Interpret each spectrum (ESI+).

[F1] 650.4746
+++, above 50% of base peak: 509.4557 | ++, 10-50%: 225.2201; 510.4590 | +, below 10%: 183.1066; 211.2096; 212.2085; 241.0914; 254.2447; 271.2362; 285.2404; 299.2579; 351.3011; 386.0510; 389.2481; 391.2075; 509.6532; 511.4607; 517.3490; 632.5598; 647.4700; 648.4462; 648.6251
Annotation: Fragments are those of a phosphatidylethanolamine. Mass fits PE 29:0, C34H68NO8P, as [M+H]+. Observed at 10.0 min.
Assigned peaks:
- 225.2201 C15H29O+
- 509.4557 C32H61O4+

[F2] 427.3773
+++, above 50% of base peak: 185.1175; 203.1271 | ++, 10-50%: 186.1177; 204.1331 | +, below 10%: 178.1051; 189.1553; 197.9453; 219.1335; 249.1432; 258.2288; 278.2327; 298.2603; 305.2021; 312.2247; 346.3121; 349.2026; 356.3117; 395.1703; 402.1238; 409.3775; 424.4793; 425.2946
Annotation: Ion C26H51O4+, likely [M+H]+ of C26H50O4; structure open. Class: Fatty Acyls. Observed at 10.1 min.
Assigned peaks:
- 185.1175 C10H17O3+
- 203.1271 C10H19O4+
Candidates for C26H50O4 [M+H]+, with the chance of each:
- Dioctyl sebacate, CCCCCCCCOC(=O)CCCCCCCCC(=O)OCCCCCCCC (46%)
- bis (2ethylhexyl) sebacate, CCCCC(CC)COC(=O)CCCCCCCCC(=O)OCC(CC)CCCC (6%)
- none of these (48%)

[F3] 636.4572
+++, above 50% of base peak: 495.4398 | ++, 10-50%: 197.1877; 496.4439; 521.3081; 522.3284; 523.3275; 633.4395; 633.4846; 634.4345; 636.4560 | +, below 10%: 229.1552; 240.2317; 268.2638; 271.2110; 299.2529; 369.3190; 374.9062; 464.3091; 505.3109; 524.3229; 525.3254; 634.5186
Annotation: PE 28:0, C33H66NO8P, [M+H]+; phosphatidylethanolamine by its class-specific fragments. Only the total of carbons and double bonds is known. Observed at 9.8 min.
Assigned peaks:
- 240.2317 C15H30NO+
- 268.2638 C17H34NO+
- 495.4398 C31H59O4+
- 636.4560 C33H67NO8P+ precursor

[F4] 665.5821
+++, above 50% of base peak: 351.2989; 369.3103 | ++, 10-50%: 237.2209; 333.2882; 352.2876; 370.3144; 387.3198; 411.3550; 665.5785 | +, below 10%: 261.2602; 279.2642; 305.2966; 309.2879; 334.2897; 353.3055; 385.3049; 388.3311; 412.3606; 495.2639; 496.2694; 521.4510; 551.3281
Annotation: Ion C40H77N2O5+, likely [M+H]+ of C40H76N2O5; structure open. Class: Carboxylic acids and derivatives. Observed at 10.2 min.
Assigned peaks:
- 237.2209 C16H29O+
- 333.2882 C21H37N2O+
- 351.2989 C21H39N2O2+
- 352.2876 C24H36N2+•
- 369.3103 C21H41N2O3+
- 385.3049 C21H41N2O4+
- 387.3198 C21H43N2O4+
- 665.5785 C40H77N2O5+ precursor
Candidates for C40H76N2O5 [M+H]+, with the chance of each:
- CCCCCCCCCCCCCC(CC(=O)NC(CCCN)C(=O)O)OC(=O)CCCCCCCCCC1CC1CCCCCC (21%)
- CCCCCCCCCC=CCCCCCCCC(=O)OC(CCCCCCCC)CCCCCCC(=O)NC(CCCN)C(=O)O (18%)
- none of these (61%)

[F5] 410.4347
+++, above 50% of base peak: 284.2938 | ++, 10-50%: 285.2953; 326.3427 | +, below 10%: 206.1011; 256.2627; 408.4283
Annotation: Ion C27H56NO+, likely [M+H]+ of C27H55NO; structure open. Class: Fatty Acyls. Observed at 10.5 min.
Assigned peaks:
- 284.2938 C18H38NO+
- 326.3427 C21H44NO+
Candidates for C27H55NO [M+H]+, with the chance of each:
- N-nonyloctadecanamide, CCCCCCCCCCCCCCCCCC(=O)NCCCCCCCCC (14%)
- N-(7-methyloctyl)octadecanamide, CCCCCCCCCCCCCCCCCC(=O)NCCCCCCC(C)C (4%)
- none of these (82%)

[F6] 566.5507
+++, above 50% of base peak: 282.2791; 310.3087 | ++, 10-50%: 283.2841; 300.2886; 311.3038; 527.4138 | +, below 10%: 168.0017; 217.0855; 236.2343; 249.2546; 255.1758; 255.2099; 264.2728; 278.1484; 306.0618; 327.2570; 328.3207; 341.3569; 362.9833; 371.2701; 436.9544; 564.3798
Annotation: Ion formula C36H72NO3+; adduct and structure open. Observed at 10.9 min.
Assigned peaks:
- 255.2099 C19H27+
- 282.2791 C18H36NO+
- 300.2886 C18H38NO2+
- 310.3087 C20H40NO+
- 328.3207 C20H42NO2+

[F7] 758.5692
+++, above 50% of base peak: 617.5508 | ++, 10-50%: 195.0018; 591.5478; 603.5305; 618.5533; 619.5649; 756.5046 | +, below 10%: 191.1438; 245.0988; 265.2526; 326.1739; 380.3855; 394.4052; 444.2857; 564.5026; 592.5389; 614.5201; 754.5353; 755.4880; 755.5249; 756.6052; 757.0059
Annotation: Fragments are those of a phosphatidylethanolamine. Mass fits PE 37:2, C42H80NO8P, as [M+H]+. Observed at 9.8 min.
Assigned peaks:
- 191.1438 C13H19O+
- 265.2526 C18H33O+
- 394.4052 C26H52NO+
- 444.2857 C23H43NO5P+
- 591.5478 C35H76O4P+
- 617.5508 C40H73O4+
- 619.5649 C40H75O4+

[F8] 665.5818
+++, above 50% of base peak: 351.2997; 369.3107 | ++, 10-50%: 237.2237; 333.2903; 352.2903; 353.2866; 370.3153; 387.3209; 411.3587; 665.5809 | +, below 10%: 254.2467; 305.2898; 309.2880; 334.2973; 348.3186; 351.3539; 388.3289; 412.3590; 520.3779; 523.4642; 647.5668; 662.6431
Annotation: Ion C40H77N2O5+, likely [M+H]+ of C40H76N2O5; structure open. Observed at 10.7 min.
Assigned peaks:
- 333.2903 C21H37N2O+
- 351.2997 C21H39N2O2+
- 369.3107 C21H41N2O3+
- 387.3209 C21H43N2O4+
- 411.3587 C24H47N2O3+
- 665.5809 C40H77N2O5+ precursor
Candidates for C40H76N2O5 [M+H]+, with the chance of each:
- CCCCCCCCCCCCCC(CC(=O)NC(CCCN)C(=O)O)OC(=O)CCCCCCCCCC1CC1CCCCCC (21%)
- CCCCCCCCCC=CCCCCCCCC(=O)OC(CCCCCCCC)CCCCCCC(=O)NC(CCCN)C(=O)O (18%)
- none of these (61%)

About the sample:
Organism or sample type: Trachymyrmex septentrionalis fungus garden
Acquired on: maXis
Sample: extract: dichloromethane/methanol; method: C18 reversed phase, ESI, maXis Q-TOF; material: fungus garden
Dataset: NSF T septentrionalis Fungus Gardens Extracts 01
